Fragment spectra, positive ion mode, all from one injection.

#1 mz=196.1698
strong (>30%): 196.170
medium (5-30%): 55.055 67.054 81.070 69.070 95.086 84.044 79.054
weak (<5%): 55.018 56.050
C12H22NO+; most likely C12H21NO as [M+H]+. No structure assigned. Estimated probability 0.74. Observed at 682 s.
Chance of each structure for C12H21NO [M+H]+: 16% 5-[(E)-oct-1-enyl]pyrrolidin-2-one, CCCCCCC=CC1CCC(=O)N1; 84% not listed
Fragment ions: 196.170 C12H22NO+ (precursor); 95.086 C7H11+; 84.044 C4H6NO+; 81.070 C6H9+; 79.054 C6H7+; 69.070 C5H9+; 67.054 C5H7+; 56.050 C3H6N+; 55.055 C4H7+; 55.018 C3H3O+

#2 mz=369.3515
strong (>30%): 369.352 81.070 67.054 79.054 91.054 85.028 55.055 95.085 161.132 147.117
The ion is C27H45+. Estimated probability 1.00. Observed at 686 s.
Fragment ions: 369.352 C27H45+ (precursor); 161.132 C12H17+; 147.117 C11H15+; 95.085 C7H11+; 91.054 C7H7+; 81.070 C6H9+; 79.054 C6H7+; 67.054 C5H7+; 55.055 C4H7+

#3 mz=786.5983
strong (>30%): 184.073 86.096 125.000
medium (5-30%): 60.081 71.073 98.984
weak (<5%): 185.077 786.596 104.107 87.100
phosphatidylcholine; PC 36:2; C44H84NO8P; [M+H]+. Observed at 686 s.
Fragment ions: 786.596 C44H85NO8P+ (precursor); 184.073 C5H15NO4P+; 125.000 C2H6O4P+; 98.984 H4O4P+; 86.096 C5H12N+; 60.081 C3H10N+

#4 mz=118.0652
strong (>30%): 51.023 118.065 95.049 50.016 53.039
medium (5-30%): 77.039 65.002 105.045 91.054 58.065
The ion is C8H8N+. Estimated probability 0.99. Observed at 687 s.
Fragment ions: 118.065 C8H8N+ (precursor); 91.054 C7H7+ (HCN lost); 77.039 C6H5+ (C2H3N lost); 53.039 C4H5+ (C4H3N lost); 51.023 C4H3+ (C4H5N lost); 50.016 C4H2+•

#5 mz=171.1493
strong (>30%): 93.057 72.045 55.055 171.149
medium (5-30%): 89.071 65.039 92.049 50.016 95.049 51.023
C9H19N2O+; most likely C9H18N2O as [M+H]+. No structure assigned. Estimated probability 0.97. Observed at 698 s.
Chance of each structure for C9H18N2O [M+H]+: 49% 3-Cyclohexyl-1,1-dimethylurea, CN(C)C(=O)NC1CCCCC1; 51% not listed
Fragment ions: 171.149 C9H19N2O+ (precursor); 93.057 C6H7N+•; 92.049 C6H6N+ (C3H13NO lost); 89.071 C3H9N2O+ (C6H10 lost); 72.045 C3H6NO+ (C6H13N lost); 65.039 C5H5+; 55.055 C4H7+; 51.023 C4H3+; 50.016 C4H2+•

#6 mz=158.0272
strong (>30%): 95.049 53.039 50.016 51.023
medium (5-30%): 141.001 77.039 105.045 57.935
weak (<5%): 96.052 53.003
Putatively Benzenesulfonamide (C6H7NO2S, [M+H]+): NS(=O)(=O)c1ccccc1. Observed at 699 s.
Fragment ions: 95.049 C6H7O+ (HNOS lost); 77.039 C6H5+ phenyl; 53.039 C4H5+; 51.023 C4H3+; 50.016 C4H2+•

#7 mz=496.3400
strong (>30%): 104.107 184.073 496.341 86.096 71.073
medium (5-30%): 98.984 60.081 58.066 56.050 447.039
Lipid: LPC 16:0 (C24H50NO7P, [M+H]+). Observed at 703 s.
Fragment ions: 496.341 C24H51NO7P+ (precursor); 184.073 C5H15NO4P+; 104.107 C5H14NO+; 98.984 H4O4P+; 86.096 C5H12N+; 60.081 C3H10N+; 58.066 C3H8N+; 56.050 C3H6N+

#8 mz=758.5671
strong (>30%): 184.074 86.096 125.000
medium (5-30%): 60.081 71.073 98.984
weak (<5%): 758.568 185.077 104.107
Lipid: PC 34:2 (C42H80NO8P, [M+H]+). Observed at 705 s.
Fragment ions: 758.568 C42H81NO8P+ (precursor); 184.074 C5H15NO4P+; 125.000 C2H6O4P+; 98.984 H4O4P+; 86.096 C5H12N+; 60.081 C3H10N+

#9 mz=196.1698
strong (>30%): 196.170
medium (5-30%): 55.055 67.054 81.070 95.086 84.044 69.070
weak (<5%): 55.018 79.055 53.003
C12H22NO+; most likely C12H21NO as [M+H]+. No structure assigned. Estimated probability 0.75. Observed at 705 s.
Chance of each structure for C12H21NO [M+H]+: 16% 5-[(E)-oct-1-enyl]pyrrolidin-2-one, CCCCCCC=CC1CCC(=O)N1; 84% not listed
Fragment ions: 196.170 C12H22NO+ (precursor); 95.086 C7H11+; 84.044 C4H6NO+; 81.070 C6H9+; 79.055 C6H7+; 69.070 C5H9+; 67.054 C5H7+; 55.055 C4H7+; 55.018 C3H3O+; 53.003 C3HO+

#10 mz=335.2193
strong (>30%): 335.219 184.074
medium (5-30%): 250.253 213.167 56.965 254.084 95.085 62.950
Unassigned. Observed at 706 s.

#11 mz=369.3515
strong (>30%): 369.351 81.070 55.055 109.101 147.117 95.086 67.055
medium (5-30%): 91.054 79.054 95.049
Level 4: C27H45+. Observed at 709 s.
Fragment ions: 369.351 C27H45+ (precursor); 147.117 C11H15+; 109.101 C8H13+; 95.086 C7H11+; 91.054 C7H7+; 81.070 C6H9+; 79.054 C6H7+; 67.055 C5H7+; 55.055 C4H7+

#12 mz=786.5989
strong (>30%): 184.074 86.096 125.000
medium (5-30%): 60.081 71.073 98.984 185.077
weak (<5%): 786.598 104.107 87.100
PC 36:2, C44H84NO8P, [M+H]+; phosphatidylcholine by its class-specific fragments. Observed at 709 s.
Fragment ions: 786.598 C44H85NO8P+ (precursor); 184.074 C5H15NO4P+; 125.000 C2H6O4P+; 98.984 H4O4P+; 86.096 C5H12N+; 60.081 C3H10N+

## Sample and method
Sample origin: Homo sapiens
Acquired on: Q Exactive
Study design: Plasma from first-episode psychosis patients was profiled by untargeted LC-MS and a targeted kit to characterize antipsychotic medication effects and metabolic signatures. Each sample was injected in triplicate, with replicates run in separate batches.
Material: plasma
Clinical group: first episode psychosis
Data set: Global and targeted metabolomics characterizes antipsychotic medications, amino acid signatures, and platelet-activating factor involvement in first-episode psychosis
